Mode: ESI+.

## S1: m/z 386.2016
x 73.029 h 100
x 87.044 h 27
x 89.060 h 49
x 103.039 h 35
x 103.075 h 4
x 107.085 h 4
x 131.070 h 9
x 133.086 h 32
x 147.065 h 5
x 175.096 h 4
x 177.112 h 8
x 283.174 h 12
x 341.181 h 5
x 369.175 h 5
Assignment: Ion C15H32NO10+, likely [M+NH4]+ of C15H28O10; structure open. (p = 0.94). RT = 158 s.
Peaks: 73.029 = C3H5O2+; 87.044 = C4H7O2+; 89.060 = C4H9O2+; 103.039 = C4H7O3+; 103.075 = C5H11O2+; 107.085 = C8H11+; 131.070 = C6H11O3+; 147.065 = C6H11O4+; 177.112 = C8H17O4+; 283.174 = C12H27O7+; 341.181 = C14H29O9+ loss of CH3NO; 369.175 = C15H29O10+ loss of NH3

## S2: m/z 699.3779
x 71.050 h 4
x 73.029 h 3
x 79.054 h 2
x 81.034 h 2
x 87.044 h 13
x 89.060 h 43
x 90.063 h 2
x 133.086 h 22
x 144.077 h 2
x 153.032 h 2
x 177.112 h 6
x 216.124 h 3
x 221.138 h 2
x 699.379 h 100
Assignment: Ion C30H60NaO16+, likely [M+Na]+ of C30H60O16; structure open. Likely class: Organooxygen compounds. This ion alone may not settle the call. (p = 0.91). RT = 210 s.
Peaks: 71.050 = C4H7O+; 73.029 = C3H5O2+; 79.054 = C6H7+; 81.034 = C5H5O+; 87.044 = C4H7O2+; 89.060 = C4H9O2+; 177.112 = C8H17O4+; 221.138 = C10H21O5+; 699.379 = C30H60NaO16+ (precursor)

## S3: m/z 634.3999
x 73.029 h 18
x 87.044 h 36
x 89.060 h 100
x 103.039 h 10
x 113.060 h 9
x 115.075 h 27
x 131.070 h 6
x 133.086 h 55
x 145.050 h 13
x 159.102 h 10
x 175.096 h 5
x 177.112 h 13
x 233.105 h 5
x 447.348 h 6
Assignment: Ion C28H60NO14+, likely [M+NH4]+ of C28H56O14; structure open. (p = 0.96). RT = 208 s.
Peaks: 73.029 = C3H5O2+; 87.044 = C4H7O2+; 89.060 = C4H9O2+; 103.039 = C4H7O3+; 113.060 = C6H9O2+; 115.075 = C6H11O2+; 131.070 = C6H11O3+; 145.050 = C6H9O4+; 159.102 = C8H15O3+; 175.096 = C8H15O4+; 177.112 = C8H17O4+
Ranked candidates for C28H56O14 [M+NH4]+: 9% C=COCCOCCOCCOCCOCCOCCOCCOCCOCCOCCOCCOCCOCCO (in silico); 4% OCCOCCOCCOCCOCCOCCOCC=CCOCCOCCOCCOCCOCCOCCO (in silico); 4% CCCC(=O)OCCOCCOCCOCCOCCOCCOCCOCCOCCOCCOCCOCCO; 83% something else

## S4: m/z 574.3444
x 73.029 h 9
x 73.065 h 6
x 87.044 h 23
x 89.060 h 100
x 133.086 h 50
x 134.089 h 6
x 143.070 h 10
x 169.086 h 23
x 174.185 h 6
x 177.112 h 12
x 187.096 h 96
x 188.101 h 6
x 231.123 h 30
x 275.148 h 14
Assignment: Ion C25H52NO13+, likely [M+NH4]+ of C25H48O13; structure open. (p = 0.94). RT = 214 s.
Peaks: 73.029 = C3H5O2+; 73.065 = C4H9O+; 87.044 = C4H7O2+; 89.060 = C4H9O2+; 143.070 = C7H11O3+; 169.086 = C9H13O3+; 174.185 = C10H24NO+; 177.112 = C8H17O4+; 187.096 = C9H15O4+; 231.123 = C11H19O5+; 275.148 = C13H23O6+
Ranked candidates for C25H48O13 [M+NH4]+: 19% O=C(O)CCCCCC(=O)OCCOCCOCCOCCOCCOCCOCCOCCOCCO (in silico); 81% something else

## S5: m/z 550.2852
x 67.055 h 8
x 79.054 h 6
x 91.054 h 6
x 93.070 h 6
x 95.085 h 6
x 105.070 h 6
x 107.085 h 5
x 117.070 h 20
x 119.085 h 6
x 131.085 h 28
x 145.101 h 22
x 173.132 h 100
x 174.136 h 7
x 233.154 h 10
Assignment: Ion C25H44NO12+, likely [M+NH4]+ of C25H40O12; structure open. (p = 0.79). RT = 321 s.
Peaks: 67.055 = C5H7+; 79.054 = C6H7+; 91.054 = C7H7+; 93.070 = C7H9+; 95.085 = C7H11+; 105.070 = C8H9+; 107.085 = C8H11+; 117.070 = C9H9+; 119.085 = C9H11+; 131.085 = C10H11+; 145.101 = C11H13+; 173.132 = C13H17+; 233.154 = C15H21O2+

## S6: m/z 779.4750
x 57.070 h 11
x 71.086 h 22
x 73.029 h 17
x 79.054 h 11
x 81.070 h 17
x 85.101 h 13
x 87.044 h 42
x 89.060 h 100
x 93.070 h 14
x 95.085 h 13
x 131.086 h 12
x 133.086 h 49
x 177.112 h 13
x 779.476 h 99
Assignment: Ion C37H72NaO15+, likely [M+Na]+ of C37H72O15; structure open. Likely class: Carboxylic acids and derivatives. This ion alone may not settle the call. (p = 0.90). RT = 418 s.
Peaks: 57.070 = C4H9+; 71.086 = C5H11+; 73.029 = C3H5O2+; 79.054 = C6H7+; 81.070 = C6H9+; 85.101 = C6H13+; 87.044 = C4H7O2+; 89.060 = C4H9O2+; 93.070 = C7H9+; 95.085 = C7H11+; 131.086 = C10H11+; 177.112 = C8H17O4+; 779.476 = C37H72NaO15+ (precursor)

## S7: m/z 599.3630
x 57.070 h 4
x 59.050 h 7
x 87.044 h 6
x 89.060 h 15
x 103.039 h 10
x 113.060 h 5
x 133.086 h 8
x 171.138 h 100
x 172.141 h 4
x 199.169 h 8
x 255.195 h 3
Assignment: Composition C28H55O13+; not identified further. (p = 0.97). RT = 318 s.
Peaks: 57.070 = C4H9+; 59.050 = C3H7O+; 87.044 = C4H7O2+; 89.060 = C4H9O2+; 103.039 = C4H7O3+; 113.060 = C6H9O2+; 171.138 = C10H19O2+; 199.169 = C12H23O2+

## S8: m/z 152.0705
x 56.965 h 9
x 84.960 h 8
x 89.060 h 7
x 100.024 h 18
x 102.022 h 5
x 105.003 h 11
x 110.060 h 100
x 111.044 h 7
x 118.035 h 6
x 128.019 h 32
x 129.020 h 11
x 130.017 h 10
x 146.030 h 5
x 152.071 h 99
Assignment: Acetaminophen, CC(=O)Nc1ccc(O)cc1; C8H9NO2, [M+H]+. No standard was run. Likely class: Phenols. (p = 0.90). RT = 142 s.
Peaks: 110.060 = C6H8NO+ loss of C2H2O; 111.044 = C6H7O2+ loss of C2H3N; 152.071 = C8H10NO2+ (precursor)
Ranked candidates for C8H9NO2 [M+H]+: 90% Acetaminophen, CC(=O)Nc1ccc(O)cc1; 10% something else

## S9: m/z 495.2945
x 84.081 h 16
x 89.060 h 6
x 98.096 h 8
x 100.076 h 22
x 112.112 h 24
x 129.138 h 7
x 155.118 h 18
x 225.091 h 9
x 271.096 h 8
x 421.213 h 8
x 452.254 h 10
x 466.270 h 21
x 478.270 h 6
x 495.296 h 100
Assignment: Ion C28H39N4O4+, likely [M+H]+ of C28H38N4O4; structure open. Likely class: Macrolactams. (p = 0.98). RT = 195 s.
Peaks: 84.081 = C5H10N+; 98.096 = C6H12N+; 100.076 = C5H10NO+; 112.112 = C7H14N+; 129.138 = C7H17N2+; 155.118 = C8H15N2O+; 225.091 = C15H13O2+; 271.096 = C16H15O4+; 421.213 = C25H29N2O4+ loss of C3H10N2; 452.254 = C26H34N3O4+ loss of C2H5N; 466.270 = C27H36N3O4+ loss of CH3N; 478.270 = C28H36N3O4+ loss of NH3; 495.296 = C28H39N4O4+ (precursor)
Ranked candidates for C28H38N4O4 [M+H]+: 18% O=C1CC2NCCCNCCCCN(CCCN1)C(=O)CCc1ccc(O)c(c1)Oc1ccc2cc1 (in silico); 82% something else

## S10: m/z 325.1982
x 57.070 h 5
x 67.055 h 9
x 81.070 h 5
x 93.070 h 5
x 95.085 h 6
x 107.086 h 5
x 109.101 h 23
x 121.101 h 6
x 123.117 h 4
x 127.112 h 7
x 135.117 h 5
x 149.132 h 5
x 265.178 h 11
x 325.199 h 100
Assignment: Ion C16H30NaO5+, likely [M+Na]+ of C16H30O5; structure open. (p = 0.98). RT = 380 s.
Peaks: 57.070 = C4H9+; 67.055 = C5H7+; 81.070 = C6H9+; 93.070 = C7H9+; 95.085 = C7H11+; 107.086 = C8H11+; 109.101 = C8H13+; 121.101 = C9H13+; 123.117 = C9H15+; 127.112 = C8H15O+; 135.117 = C10H15+; 149.132 = C11H17+; 265.178 = C14H26NaO3+ loss of C2H4O2; 325.199 = C16H30NaO5+ (precursor)

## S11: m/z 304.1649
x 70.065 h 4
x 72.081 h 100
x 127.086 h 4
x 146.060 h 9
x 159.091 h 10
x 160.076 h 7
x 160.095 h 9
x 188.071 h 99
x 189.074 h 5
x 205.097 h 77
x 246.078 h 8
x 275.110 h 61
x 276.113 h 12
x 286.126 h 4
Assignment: Level 3: C16H21N3O3 | [M+H]+ | Val-trp or isomer | CC(C)C(N)C(=O)NC(Cc1c[nH]c2ccccc12)C(=O)O. (Organic acids and derivatives > Carboxylic acids and derivatives). RT = 155 s.
Peaks: 70.065 = C4H8N+; 72.081 = C4H10N+; 127.086 = C6H11N2O+; 146.060 = C9H8NO+; 159.091 = C10H11N2+; 188.071 = C11H10NO2+; 205.097 = C11H13N2O2+ loss of C5H9NO

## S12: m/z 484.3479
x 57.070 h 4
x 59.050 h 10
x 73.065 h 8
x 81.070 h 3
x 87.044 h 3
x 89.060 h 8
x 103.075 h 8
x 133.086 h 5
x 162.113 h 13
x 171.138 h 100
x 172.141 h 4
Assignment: Ion C23H50NO9+, likely [M+NH4]+ of C23H46O9; structure open. (p = 0.96). RT = 340 s.
Peaks: 59.050 = C3H7O+; 73.065 = C4H9O+; 89.060 = C4H9O2+; 103.075 = C5H11O2+; 162.113 = C7H16NO3+; 171.138 = C10H19O2+
Ranked candidates for C23H46O9 [M+NH4]+: 48% CCCCCCCC(=O)OCCOCCOCCOCCOCCOCCOCCOC; 4% CCCCC(CC)C(=O)OCCOCCOCCOCCOCCOCCOCCOC; 48% something else

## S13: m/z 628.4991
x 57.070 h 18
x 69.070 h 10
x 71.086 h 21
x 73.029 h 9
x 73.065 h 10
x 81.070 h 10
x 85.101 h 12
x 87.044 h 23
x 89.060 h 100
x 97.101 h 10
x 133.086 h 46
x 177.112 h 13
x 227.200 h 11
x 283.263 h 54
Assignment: Ion formula probably C32H70NO10+. (p = 0.56). RT = 459 s.
Peaks: 57.070 = C4H9+; 69.070 = C5H9+; 71.086 = C5H11+; 73.029 = C3H5O2+; 73.065 = C4H9O+; 81.070 = C6H9+; 85.101 = C6H13+; 87.044 = C4H7O2+; 89.060 = C4H9O2+; 97.101 = C7H13+; 177.112 = C8H17O4+; 227.200 = C14H27O2+; 283.263 = C18H35O2+
Ranked candidates for C32H66O10 [M+NH4]+: 38% CCCCCCCCCCCCCCOCCOCCOCCOCCOCCOCCOCCOCCOCCO; 62% something else

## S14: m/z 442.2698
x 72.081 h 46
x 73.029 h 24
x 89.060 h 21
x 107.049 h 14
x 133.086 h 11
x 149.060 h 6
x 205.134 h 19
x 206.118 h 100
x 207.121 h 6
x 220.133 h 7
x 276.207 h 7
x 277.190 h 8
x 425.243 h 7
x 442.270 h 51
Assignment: Ion C25H36N3O4+, likely [M+H]+ of C25H35N3O4; structure open. Likely class: Phenols. (p = 0.94). RT = 175 s.
Peaks: 72.081 = C4H10N+; 73.029 = C3H5O2+; 107.049 = C7H7O+; 149.060 = C9H9O2+; 205.134 = C12H17N2O+; 206.118 = C12H16NO2+; 220.133 = C13H18NO2+; 276.207 = C16H26N3O+; 425.243 = C25H33N2O4+ loss of NH3; 442.270 = C25H36N3O4+ (precursor)
Ranked candidates for C25H35N3O4 [M+H]+: 17% NCCCCN(CCCNC(=O)CCc1ccc(O)cc1)C(=O)CCc1ccc(O)cc1 (in silico); 3% O=C(CCc1ccc(O)cc1)NCCCCNCCCNC(=O)CCc1ccc(O)cc1 (in silico); 80% something else

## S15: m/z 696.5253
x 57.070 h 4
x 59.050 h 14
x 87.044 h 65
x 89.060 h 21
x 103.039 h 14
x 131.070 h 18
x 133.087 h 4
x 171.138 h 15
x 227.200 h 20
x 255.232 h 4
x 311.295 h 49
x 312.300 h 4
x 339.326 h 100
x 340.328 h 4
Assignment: Ion C36H74NO11+, likely [M+NH4]+ of C36H70O11; structure open. (p = 0.97). RT = 540 s.
Peaks: 57.070 = C4H9+; 59.050 = C3H7O+; 87.044 = C4H7O2+; 89.060 = C4H9O2+; 103.039 = C4H7O3+; 131.070 = C6H11O3+; 171.138 = C10H19O2+; 227.200 = C14H27O2+; 311.295 = C20H39O2+; 339.326 = C22H43O2+
Ranked candidates for C36H70O11 [M+NH4]+: 12% CCCCCCCCCCCCCCCCCC(=O)OCCOCCOCCOCCOCCOCCOCCOCCC(=O)OC; 3% CCCCCCCCCCCCCCCCCC(=O)OCCOCCOCCOCCOCCOCCOCCOCC(=O)OCC (in silico); 85% something else

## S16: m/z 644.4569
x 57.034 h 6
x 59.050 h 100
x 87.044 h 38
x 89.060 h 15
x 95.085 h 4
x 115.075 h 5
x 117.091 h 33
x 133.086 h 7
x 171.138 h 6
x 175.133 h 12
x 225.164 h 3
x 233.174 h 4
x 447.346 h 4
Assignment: Ion C31H66NO12+, likely [M+NH4]+ of C31H62O12; structure open. (p = 0.93). RT = 350 s.
Peaks: 57.034 = C3H5O+; 59.050 = C3H7O+; 87.044 = C4H7O2+; 89.060 = C4H9O2+; 95.085 = C7H11+; 115.075 = C6H11O2+; 117.091 = C6H13O2+; 171.138 = C10H19O2+; 175.133 = C9H19O3+

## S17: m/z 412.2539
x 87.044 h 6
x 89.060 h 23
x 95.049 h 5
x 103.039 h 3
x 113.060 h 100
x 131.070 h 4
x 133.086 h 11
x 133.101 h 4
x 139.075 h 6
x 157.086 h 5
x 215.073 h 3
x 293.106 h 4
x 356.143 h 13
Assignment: Ion C18H38NO9+, likely [M+NH4]+ of C18H34O9; structure open. (p = 0.96). RT = 187 s.
Peaks: 87.044 = C4H7O2+; 89.060 = C4H9O2+; 95.049 = C6H7O+; 113.060 = C6H9O2+; 139.075 = C8H11O2+; 157.086 = C8H13O3+
Ranked candidates for C18H34O9 [M+NH4]+: 24% C=C(C)C(=O)OCCOCCOCCOCCOCCOCCOCCO; 5% C#COCCOCCOCCOCCOCCOCCOCCOCCO; 71% something else

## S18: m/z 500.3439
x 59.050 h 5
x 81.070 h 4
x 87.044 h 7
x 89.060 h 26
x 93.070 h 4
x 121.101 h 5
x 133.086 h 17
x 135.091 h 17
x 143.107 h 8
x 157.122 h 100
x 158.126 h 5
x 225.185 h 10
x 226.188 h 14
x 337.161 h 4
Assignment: Ion C23H50NO10+, likely [M+NH4]+ of C23H46O10; structure open. (p = 0.97). RT = 291 s.
Peaks: 59.050 = C3H7O+; 87.044 = C4H7O2+; 89.060 = C4H9O2+; 93.070 = C7H9+; 121.101 = C9H13+; 143.107 = C8H15O2+; 157.122 = C9H17O2+; 225.185 = C14H25O2+
Ranked candidates for C23H46O10 [M+NH4]+: 43% CCCCCCC(=O)OCCOCCOCCOCCOCCOCCOCCOCCO; 57% something else

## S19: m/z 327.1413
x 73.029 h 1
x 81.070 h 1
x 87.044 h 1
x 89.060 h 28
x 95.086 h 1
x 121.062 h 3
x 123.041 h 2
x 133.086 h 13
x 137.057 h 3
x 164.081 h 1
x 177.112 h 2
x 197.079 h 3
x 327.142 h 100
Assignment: Composition C14H24NaO7+; not identified further. This ion alone may not settle the call. (p = 0.92). RT = 245 s.
Peaks: 81.070 = C6H9+; 89.060 = C4H9O2+; 121.062 = C6H10NaO+; 123.041 = C5H8NaO2+; 137.057 = C6H10NaO2+; 177.112 = C8H17O4+; 197.079 = C8H14NaO4+; 327.142 = C14H24NaO7+ (precursor)

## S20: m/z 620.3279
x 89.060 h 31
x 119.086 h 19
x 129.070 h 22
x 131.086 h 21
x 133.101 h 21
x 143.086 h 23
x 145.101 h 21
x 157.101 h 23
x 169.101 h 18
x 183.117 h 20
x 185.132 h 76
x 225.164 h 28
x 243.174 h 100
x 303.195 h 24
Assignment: Ion C29H50NO13+, likely [M+NH4]+ of C29H46O13; structure open. (p = 0.99). RT = 327 s.
Peaks: 89.060 = C4H9O2+; 119.086 = C9H11+; 129.070 = C10H9+; 131.086 = C10H11+; 143.086 = C11H11+; 145.101 = C11H13+; 157.101 = C12H13+; 169.101 = C13H13+; 183.117 = C14H15+; 185.132 = C14H17+; 225.164 = C17H21+; 243.174 = C17H23O+; 303.195 = C19H27O3+

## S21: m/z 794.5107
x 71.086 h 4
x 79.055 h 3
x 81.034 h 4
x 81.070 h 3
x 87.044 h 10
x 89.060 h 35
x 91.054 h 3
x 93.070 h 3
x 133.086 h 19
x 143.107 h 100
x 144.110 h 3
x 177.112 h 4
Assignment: Ion C36H76NO17+, likely [M+NH4]+ of C36H72O17; structure open. (p = 0.95). RT = 283 s.
Peaks: 87.044 = C4H7O2+; 89.060 = C4H9O2+; 143.107 = C8H15O2+; 177.112 = C8H17O4+
Ranked candidates for C36H72O17 [M+NH4]+: 15% CCCCCC(=O)OCCOCCOCCOCCOCCOCCOCCOCCOCCOCCOCCOCCOCCOCCOCCO (in silico); 7% CCC(C)(C)C(=O)OCCOCCOCCOCCOCCOCCOCCOCCOCCOCCOCCOCCOCCOCCOCCO; 78% something else

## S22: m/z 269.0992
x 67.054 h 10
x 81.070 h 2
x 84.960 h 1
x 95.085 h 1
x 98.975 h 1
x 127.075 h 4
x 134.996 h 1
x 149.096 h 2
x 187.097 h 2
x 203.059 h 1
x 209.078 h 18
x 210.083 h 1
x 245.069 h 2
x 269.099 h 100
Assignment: Ion C11H18NaO6+, likely [M+Na]+ of C11H18O6; structure open. Likely class: Carboxylic acids and derivatives. (p = 0.97). RT = 211 s.
Peaks: 67.054 = C5H7+; 81.070 = C6H9+; 95.085 = C7H11+; 127.075 = C7H11O2+; 149.096 = C10H13O+; 187.097 = C9H15O4+ loss of C2H3NaO2; 209.078 = C9H14NaO4+ loss of C2H4O2; 269.099 = C11H18NaO6+ (precursor)
Ranked candidates for C11H18O6 [M+Na]+: 10% [3-acetyloxy-2-(acetyloxymethyl)-2-methylpropyl] acetate, CC(=O)OCC(C)(COC(C)=O)COC(C)=O; 5% [4-acetyloxy-3-(acetyloxymethyl)butyl] acetate, CC(=O)OCCC(COC(C)=O)COC(C)=O; 85% something else

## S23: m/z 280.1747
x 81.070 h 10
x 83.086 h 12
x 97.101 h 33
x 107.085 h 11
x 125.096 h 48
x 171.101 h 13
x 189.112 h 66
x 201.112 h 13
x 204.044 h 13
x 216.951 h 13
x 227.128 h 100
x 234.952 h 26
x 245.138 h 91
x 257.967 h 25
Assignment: Ion C12H26NO6+, likely [M+NH4]+ of C12H22O6; structure open. (p = 0.96). RT = 187 s.
Peaks: 81.070 = C6H9+; 83.086 = C6H11+; 97.101 = C7H13+; 107.085 = C8H11+; 125.096 = C8H13O+; 171.101 = C9H15O3+; 189.112 = C9H17O4+ loss of C3H9NO2; 201.112 = C10H17O4+ loss of C2H9NO2; 227.128 = C12H19O4+ loss of 2 H2O + NH3; 245.138 = C12H21O5+ loss of H2O + NH3

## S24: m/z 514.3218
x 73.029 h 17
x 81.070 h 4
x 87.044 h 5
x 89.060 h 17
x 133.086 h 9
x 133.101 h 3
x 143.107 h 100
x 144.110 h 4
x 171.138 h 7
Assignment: Ion C23H48NO11+, likely [M+NH4]+ of C23H44O11; structure open. (p = 0.98). RT = 296 s.
Peaks: 73.029 = C3H5O2+; 81.070 = C6H9+; 87.044 = C4H7O2+; 89.060 = C4H9O2+; 143.107 = C8H15O2+; 171.138 = C10H19O2+
Ranked candidates for C23H44O11 [M+NH4]+: 10% CCCCCC(=O)OCCOCCOCCOCCOCCOCCOCCOCCC(=O)O; 9% CCCCCC(=O)OCCOCCOCCOCCOCCOCCOCCOCC(=O)OC; 81% something else

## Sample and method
Organism: Homo sapiens
Mass spectrometer: Q Exactive
Study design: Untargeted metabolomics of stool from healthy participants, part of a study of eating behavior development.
Extract: ethanol-water (9:1)
Material: stool
Clinical group: healthy
Method: C18 RP-UHPLC, Q Exactive, positive mode
Project: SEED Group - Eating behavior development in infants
